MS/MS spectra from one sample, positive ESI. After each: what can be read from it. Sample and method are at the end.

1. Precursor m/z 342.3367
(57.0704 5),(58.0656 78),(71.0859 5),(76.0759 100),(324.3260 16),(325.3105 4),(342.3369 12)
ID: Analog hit: Lauric isopropanolamide | CCCCCCCCCCCC(=O)NCC(C)O | [M+H]+ | delta +84.0939 | +C6H12. That gives C21H43NO2 ([M+H]+). Most simply C6H12 more (longer chain), position undetermined. Observed at 8.2 min.
Peaks:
57.0704 C4H9+
58.0656 C3H8N+
71.0859 C5H11+
76.0759 C3H10NO+
324.3260 C21H42NO+ (loss of H2O)
325.3105 C21H41O2+ (loss of NH3)
342.3369 precursor

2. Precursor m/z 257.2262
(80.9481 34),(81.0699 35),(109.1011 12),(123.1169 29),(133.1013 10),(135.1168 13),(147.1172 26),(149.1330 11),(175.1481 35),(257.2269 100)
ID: The ion is C19H29+. Observed at 8.2 min.
Peaks:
81.0699 C6H9+
109.1011 C8H13+
123.1169 C9H15+
133.1013 C10H13+
135.1168 C10H15+
147.1172 C11H15+
149.1330 C11H17+
175.1481 C13H19+ (loss of C6H10)
257.2269 precursor

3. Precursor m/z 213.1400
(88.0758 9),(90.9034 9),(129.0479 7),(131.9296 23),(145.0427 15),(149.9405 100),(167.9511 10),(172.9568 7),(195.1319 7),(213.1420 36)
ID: Unknown. Observed at 8.8 min.

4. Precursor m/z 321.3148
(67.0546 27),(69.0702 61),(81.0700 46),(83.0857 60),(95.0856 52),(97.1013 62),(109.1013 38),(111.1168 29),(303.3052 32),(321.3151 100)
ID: The ion is C22H41O+. Class: Fatty Acyls. Observed at 9.0 min.
Peaks:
67.0546 C5H7+
69.0702 C5H9+
81.0700 C6H9+
83.0857 C6H11+
95.0856 C7H11+
97.1013 C7H13+
109.1013 C8H13+
111.1168 C8H15+
303.3052 C22H39+ (loss of H2O)
321.3151 precursor

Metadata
Acquired on: Q Exactive
Method: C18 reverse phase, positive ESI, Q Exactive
Run type: standard
Project: ONR Primary Bile acids
MassIVE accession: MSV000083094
